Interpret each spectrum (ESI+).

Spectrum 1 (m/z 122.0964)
53.0384|45 = C4H5+ (C4H7N lost)
62.9289|39
73.0140|13
77.0382|22 = C6H5+ (C2H7N lost)
78.0416|23
78.0463|36 = C6H6+•
79.0495|110
79.0540|209 = C6H7+ (C2H5N lost)
81.0696|64 = C6H9+ (C2H3N lost)
88.9666|14
92.0574|98
95.0489|66
96.0523|69
106.0649|30 = C7H8N+ (CH4 lost)
107.0727|71 = C7H9N+•
122.0962|999 = C8H12N+ (precursor)
Which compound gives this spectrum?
The ion is C8H12N+. Confidence 0.99. Retention 445 s.

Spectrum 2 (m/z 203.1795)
53.9389|81
55.0540|189 = C4H7+
55.9343|82
67.0540|182 = C5H7+
69.0696|264 = C5H9+
72.0178|53
73.1012|51 = C5H13+
79.0542|132 = C6H7+
81.0696|565 = C6H9+
83.0853|63 = C6H11+
91.0538|246 = C7H7+
93.0696|229 = C7H9+
95.0852|479 = C7H11+
105.0696|999 = C8H9+ (C7H14 lost)
107.0851|239 = C8H11+ (C7H12 lost)
109.1010|191 = C8H13+ (C7H10 lost)
119.0853|636 = C9H11+ (C6H12 lost)
121.1009|103 = C9H13+ (C6H10 lost)
133.1009|450 = C10H13+ (C5H10 lost)
145.1012|106 = C11H13+ (C4H10 lost)
147.1167|619 = C11H15+ (C4H8 lost)
159.1162|57 = C12H15+ (C3H8 lost)
160.1250|70
161.1325|100 = C12H17+ (C3H6 lost)
185.1325|55
203.1797|75 = C15H23+ (precursor)
Best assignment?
The ion is C15H23+. Confidence 1.00. Retention 448 s.

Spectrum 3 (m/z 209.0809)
53.0385|76 = C4H5+
55.0178|73 = C3H3O+
55.0542|106 = C4H7+
67.0541|110 = C5H7+
70.0648|65
75.0440|99 = C3H7O2+
77.0382|93 = C6H5+
78.0463|75
79.0540|500 = C6H7+
83.0488|82 = C5H7O+
91.0540|999 = C7H7+
93.0696|349 = C7H9+
95.0490|547 = C6H7O+
99.9488|71
100.9564|139
103.0541|153 = C8H7+
105.0334|92 = C7H5O+
105.0703|70 = C8H9+
106.0411|320 = C7H6O+•
107.0491|114 = C7H7O+
109.0647|105 = C7H9O+
117.0332|82 = C8H5O+ (C3H8O3 lost)
117.9594|466
118.9671|78
119.0489|122 = C8H7O+ (C3H6O3 lost)
120.0579|63
121.0646|625 = C8H9O+ (C3H4O3 lost)
122.0728|154 = C8H10O+•
123.0805|68 = C8H11O+ (C3H2O3 lost)
134.0361|96
135.0440|171 = C8H7O2+ (C3H6O2 lost)
138.0673|127 = C8H10O2+•
148.0517|94
149.0597|506 = C9H9O2+ (C2H4O2 lost)
179.0341|984 = C9H7O4+ (C2H6 lost)
209.0810|765 = C11H13O4+ (precursor)
Identity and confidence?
The ion is C11H13O4+. Confidence 1.00. Retention 456 s.

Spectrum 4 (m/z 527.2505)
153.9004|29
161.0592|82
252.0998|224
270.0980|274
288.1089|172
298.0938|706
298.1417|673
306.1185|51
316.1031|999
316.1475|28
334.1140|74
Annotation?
No annotation. Retention 482 s.

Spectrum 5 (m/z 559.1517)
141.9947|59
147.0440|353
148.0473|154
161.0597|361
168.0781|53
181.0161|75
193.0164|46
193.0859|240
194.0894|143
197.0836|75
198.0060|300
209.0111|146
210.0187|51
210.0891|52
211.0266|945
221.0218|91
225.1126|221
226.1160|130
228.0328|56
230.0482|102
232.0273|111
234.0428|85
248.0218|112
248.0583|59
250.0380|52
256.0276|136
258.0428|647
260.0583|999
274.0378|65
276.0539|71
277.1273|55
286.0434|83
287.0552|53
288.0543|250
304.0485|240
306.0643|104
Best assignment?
Unassigned. Retention 482 s.

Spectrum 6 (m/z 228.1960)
55.0541|564 = C4H7+
55.9342|319
57.0697|50 = C4H9+
67.0540|619 = C5H7+
69.0696|156 = C5H9+
71.0488|21
72.9369|59
73.9447|52
79.0540|95 = C6H7+
81.0696|539 = C6H9+
83.0852|181 = C6H11+
85.0645|35
90.9474|129
91.0539|67 = C7H7+
93.0696|111 = C7H9+
95.0853|999 = C7H11+
96.9606|40
97.1009|54 = C7H13+
105.0697|42 = C8H9+
105.9345|37
107.0852|39
109.1009|315 = C8H13+
113.9635|55
118.9424|44
119.0854|45 = C9H11+
119.9750|21
123.1165|21
128.9506|56
133.0647|41
133.1008|43 = C10H13+ (C3H13NO2 lost)
135.9451|37
161.0596|43
163.9402|22
Which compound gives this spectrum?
The ion is C13H26NO2+. Confidence 0.96. Retention 501 s.

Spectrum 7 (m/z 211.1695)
53.0387|51 = C4H5+
54.9353|27
55.0180|50 = C3H3O+
55.0544|956 = C4H7+
57.0334|26
57.0701|93 = C4H9+
61.8855|28
65.0388|36
67.0544|999 = C5H7+
69.0700|262 = C5H9+
71.0492|65 = C4H7O+
79.0544|248 = C6H7+
81.0701|759 = C6H9+
83.0491|33
83.0858|183 = C6H11+
85.0648|54 = C5H9O+
91.0546|287 = C7H7+
93.0702|244 = C7H9+
95.0496|82 = C6H7O+
95.0859|956 = C7H11+
97.0651|102 = C6H9O+
97.1014|34
105.0703|147 = C8H9+
107.0860|84 = C8H11+
109.1016|215 = C8H13+
119.0863|132
125.0603|34
133.1019|86 = C10H13+ (C3H10O2 lost)
147.0442|26
147.1187|29
195.0845|27
205.1078|34
What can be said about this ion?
The ion is C13H23O2+. Confidence 1.00. Retention 505 s.

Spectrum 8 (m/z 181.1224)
53.0384|49 = C4H5+
55.0541|999 = C4H7+
57.0697|189 = C4H9+
57.9346|144
67.0540|184 = C5H7+
69.0331|24
69.0696|42 = C5H9+
70.9416|29
79.0539|146 = C6H7+
81.0696|127 = C6H9+
83.0489|113 = C5H7O+ (C6H10O lost)
91.0539|146 = C7H7+ (C4H10O2 lost)
93.0696|198 = C7H9+ (C4H8O2 lost)
95.0489|85 = C6H7O+ (C5H10O lost)
95.0853|97 = C7H11+ (C4H6O2 lost)
97.0646|152 = C6H9O+ (C5H8O lost)
98.9612|42
105.0696|110 = C8H9+ (C3H8O2 lost)
107.0852|201 = C8H11+ (C3H6O2 lost)
109.0646|64 = C7H9O+ (C4H8O lost)
111.0438|323 = C6H7O2+ (C5H10 lost)
111.0802|36
111.9683|34
113.0595|22
116.9717|131
117.0698|26
119.0853|25
121.0646|25
125.0595|222 = C7H9O2+ (C4H8 lost)
130.0775|29
135.0803|99 = C9H11O+ (C2H6O lost)
135.1167|41 = C10H15+ (CH2O2 lost)
145.1011|27
Which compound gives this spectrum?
Likely formula C11H16O2 ([M+H]+, ion C11H17O2+). Confidence 0.77. Retention 509 s.

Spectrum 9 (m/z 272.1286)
70.0648|88
72.0807|62
80.0492|44
98.0597|221 = C5H8NO+
115.0540|349 = C9H7+
135.0439|969 = C8H7O2+
137.0833|95
143.0490|310 = C10H7O+
159.0437|80 = C10H7O2+
163.0758|50
171.0440|237 = C11H7O2+
173.0598|152 = C11H9O2+ (C5H9NO lost)
191.0703|120
201.0545|999 = C12H9O3+ (C4H9N lost)
250.8645|27
272.1295|32 = C16H18NO3+ (precursor)
Which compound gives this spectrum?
C16H17NO3, [M+H]+: Piperyline or an isomer (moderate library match). O=C(C=CC=Cc1ccc2c(c1)OCO2)N1CCCC1. Retention 513 s.

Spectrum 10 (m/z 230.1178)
55.0176|24 = C3H3O+
68.0491|243 = C4H6N+
78.0335|37
96.0441|455 = C5H6NO+
118.0410|21
121.0645|67
122.0596|25 = C7H8NO+
133.0646|462 = C9H9O+ (C5H7NO lost)
161.0595|999 = C10H9O2+ (C4H7N lost)
Annotation?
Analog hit: Piperlotine A | COc1ccc(C=CC(=O)N2CCCC2)cc1 | [M+H]+ | delta -2.0157 | -H2. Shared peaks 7, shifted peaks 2. Formula C14H15NO2, [M+H]+. Most simply two fewer hydrogens (one more ring or double bond), position undetermined. The scaffold is a hypothesis. Retention 537 s.

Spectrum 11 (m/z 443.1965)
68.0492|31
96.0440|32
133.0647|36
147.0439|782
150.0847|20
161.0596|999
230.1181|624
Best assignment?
Unknown. Retention 552 s.

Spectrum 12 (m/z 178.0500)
53.0384|999 = C4H5+
55.0177|85 = C3H3O+
55.9342|45
58.0649|68
79.0542|31
80.0491|34
81.0332|431 = C5H5O+ (C4H3NO2 lost)
82.0285|106 = C4H4NO+ (C5H4O2 lost)
91.0539|175 = C7H7+ (C2HNO3 lost)
94.0648|51 = C6H8N+ (C3O3 lost)
95.0488|46 = C6H7O+ (C3HNO2 lost)
104.0492|51 = C7H6N+ (C2H2O3 lost)
110.0234|363 = C5H4NO2+ (C4H4O lost)
119.0489|45 = C8H7O+ (CHNO2 lost)
122.0596|21
132.0439|23
What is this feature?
The ion is C9H8NO3+. Confidence 1.00. Retention 568 s.

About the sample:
Species: Piper
Acquired on: Orbitrap ID-X
Preparation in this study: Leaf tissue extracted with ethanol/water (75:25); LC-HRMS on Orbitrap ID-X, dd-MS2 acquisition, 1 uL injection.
This injection: method: LC-HRMS Orbitrap ID-X, dd-MS2, 1 uL injection; extract: ethanol/water 75:25; material: leaf
Dataset: Piper Plants LC-HRMS Screening
